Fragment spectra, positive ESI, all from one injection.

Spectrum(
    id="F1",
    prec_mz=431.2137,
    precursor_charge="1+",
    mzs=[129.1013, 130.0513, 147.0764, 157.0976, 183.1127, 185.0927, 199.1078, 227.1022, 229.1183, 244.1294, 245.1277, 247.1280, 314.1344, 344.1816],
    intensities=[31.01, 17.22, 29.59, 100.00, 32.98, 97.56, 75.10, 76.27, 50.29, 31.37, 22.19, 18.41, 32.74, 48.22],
    label=["C6H13N2O+", "C5H8NO3+", "C5H11N2O3+", "C7H13N2O2+", "C9H15N2O2+", "C8H13N2O3+", "C9H15N2O3+", "C10H15N2O4+", "C10H17N2O4+", "C10H18N3O4+", "", "C10H19N2O5+", "C13H20N3O6+", "C15H26N3O6+ loss of C3H5NO2"]
)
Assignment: Ion formula C18H31N4O8+; adduct and structure open. tR 2.0 min.

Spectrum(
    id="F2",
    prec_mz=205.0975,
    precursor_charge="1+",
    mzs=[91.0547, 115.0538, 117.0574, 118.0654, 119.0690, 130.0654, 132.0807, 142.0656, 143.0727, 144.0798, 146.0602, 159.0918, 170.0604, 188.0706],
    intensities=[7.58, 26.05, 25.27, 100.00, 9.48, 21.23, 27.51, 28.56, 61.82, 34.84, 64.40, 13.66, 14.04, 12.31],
    label=["C7H7+", "C9H7+ loss of C2H6N2O2", "", "C8H8N+ (*c1c[nH]c2ccccc12)", "", "C9H8N+ indolylmethyl (quinolinium)", "C9H10N+ (*Cc1c[nH]c2ccccc12)", "C10H8N+ loss of CH5NO2", "", "C10H10N+ loss of CH3NO2", "C9H8NO+ loss of C2H5NO", "C10H11N2+ tryptophan immonium", "C11H8NO+ loss of H2O + NH3", "C11H10NO2+ loss of NH3"]
)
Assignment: Level 2: Tryptophan | C11H12N2O2 | [M+H]+ | NC(Cc1c[nH]c2ccccc12)C(=O)O. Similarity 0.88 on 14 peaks. tR 2.0 min.

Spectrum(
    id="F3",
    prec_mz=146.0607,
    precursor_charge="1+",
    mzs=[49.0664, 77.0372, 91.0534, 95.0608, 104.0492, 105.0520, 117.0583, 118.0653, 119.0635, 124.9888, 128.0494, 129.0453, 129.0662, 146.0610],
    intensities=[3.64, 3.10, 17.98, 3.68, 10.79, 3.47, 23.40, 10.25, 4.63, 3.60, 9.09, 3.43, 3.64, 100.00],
    label=["", "C6H5+ loss of C3H3NO", "C7H7+ loss of C2HNO", "", "C7H6N+ loss of C2H2O", "", "", "C8H8N+ loss of CO", "", "", "C9H6N+ loss of H2O", "", "", "precursor"]
)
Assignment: Ion formula C9H8NO+; adduct and structure open. Likely class: Quinolines and derivatives. tR 2.1 min.

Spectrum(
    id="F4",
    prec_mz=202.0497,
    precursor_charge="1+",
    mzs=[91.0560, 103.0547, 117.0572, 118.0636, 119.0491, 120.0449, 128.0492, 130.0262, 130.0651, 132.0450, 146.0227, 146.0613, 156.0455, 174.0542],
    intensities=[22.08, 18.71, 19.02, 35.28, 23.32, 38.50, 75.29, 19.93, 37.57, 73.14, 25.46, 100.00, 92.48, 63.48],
    label=["", "C8H7+ loss of C3HNO3", "", "C8H8N+ loss of C3O3", "C8H7O+ loss of C3HNO2", "C7H6NO+ loss of C4H2O2", "C9H6N+ loss of C2H2O3", "", "C9H8N+ loss of C2O3", "C8H6NO+ loss of C3H2O2", "", "C9H8NO+ loss of C2O2", "C10H6NO+ loss of CH2O2", "C10H8NO2+ loss of CO"]
)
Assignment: Ion formula C11H8NO3+; adduct and structure open. tR 4.2 min.

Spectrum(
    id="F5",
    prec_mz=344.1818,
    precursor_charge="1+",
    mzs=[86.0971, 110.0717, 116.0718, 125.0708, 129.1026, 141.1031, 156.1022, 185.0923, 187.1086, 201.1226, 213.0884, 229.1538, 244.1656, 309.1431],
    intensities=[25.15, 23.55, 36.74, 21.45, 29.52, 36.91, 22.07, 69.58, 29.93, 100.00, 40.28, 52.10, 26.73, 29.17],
    label=["C5H12N+", "C5H8N3+", "C5H10NO2+", "C6H9N2O+", "C6H13N2O+", "C7H13N2O+", "C8H14NO2+", "C8H13N2O3+", "C8H15N2O3+", "C9H17N2O3+", "C9H13N2O4+", "C11H21N2O3+", "C11H22N3O3+", "C15H21N2O5+ loss of H2O + NH3"]
)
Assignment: Likely formula C15H25N3O6 ([M+H]+, ion C15H26N3O6+). tR 2.4 min.

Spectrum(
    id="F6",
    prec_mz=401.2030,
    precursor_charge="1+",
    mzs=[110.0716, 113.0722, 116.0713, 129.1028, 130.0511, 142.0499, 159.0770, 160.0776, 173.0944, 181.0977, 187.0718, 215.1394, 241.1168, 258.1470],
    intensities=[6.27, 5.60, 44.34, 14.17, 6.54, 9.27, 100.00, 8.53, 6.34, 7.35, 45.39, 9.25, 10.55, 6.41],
    label=["C5H8N3+", "C5H9N2O+", "C5H10NO2+", "C6H13N2O+", "C5H8NO3+", "C6H8NO3+", "C6H11N2O3+", "", "", "C9H13N2O2+", "C7H11N2O4+", "C10H19N2O3+", "", ""]
)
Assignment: Likely formula C17H28N4O7 ([M+H]+, ion C17H29N4O7+). tR 2.3 min.

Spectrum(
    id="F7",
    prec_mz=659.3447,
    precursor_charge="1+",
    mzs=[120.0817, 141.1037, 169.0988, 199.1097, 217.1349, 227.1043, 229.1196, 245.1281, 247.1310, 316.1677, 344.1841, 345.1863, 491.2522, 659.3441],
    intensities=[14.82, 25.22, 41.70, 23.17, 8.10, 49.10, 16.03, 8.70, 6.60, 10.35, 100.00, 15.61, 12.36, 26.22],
    label=["C8H10N+", "C7H13N2O+", "C8H13N2O2+", "", "C13H17N2O+", "", "", "C14H17N2O2+", "", "", "", "", "", "precursor"]
)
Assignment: Likely formula C32H46N6O9 ([M+H]+, ion C32H47N6O9+). tR 3.6 min.
Candidates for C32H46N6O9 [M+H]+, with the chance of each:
- 23% CC(N)C(=O)N1CCCC1C(=O)NC(Cc1ccccc1)C(=O)N1CCCC1C(=O)NC(CCC(=O)O)C(=O)NC(C(=O)O)C(C)C (in silico)
- 77% other

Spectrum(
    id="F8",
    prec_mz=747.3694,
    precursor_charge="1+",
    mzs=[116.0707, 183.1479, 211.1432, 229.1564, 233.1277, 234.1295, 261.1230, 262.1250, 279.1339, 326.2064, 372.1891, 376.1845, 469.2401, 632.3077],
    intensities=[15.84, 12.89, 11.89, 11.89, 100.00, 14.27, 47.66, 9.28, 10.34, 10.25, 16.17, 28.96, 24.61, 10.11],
    label=["C5H10NO2+", "", "C11H19N2O2+", "", "C13H17N2O2+", "", "C14H17N2O3+", "", "", "", "", "", "", "C34H42N5O7+"]
)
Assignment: Likely formula C39H50N6O9 ([M+H]+, ion C39H51N6O9+). tR 4.4 min.

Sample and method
Source given for the study: environmental samples
Mass spectrometer: maXis
Preparation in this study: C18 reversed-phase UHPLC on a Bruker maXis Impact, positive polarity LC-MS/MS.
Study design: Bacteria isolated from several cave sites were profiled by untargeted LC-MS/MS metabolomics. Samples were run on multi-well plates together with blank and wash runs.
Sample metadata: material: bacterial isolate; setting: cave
Dataset: Cave Bacteria Metabolic Profiling
Tags: Cave Bacteria
Accession: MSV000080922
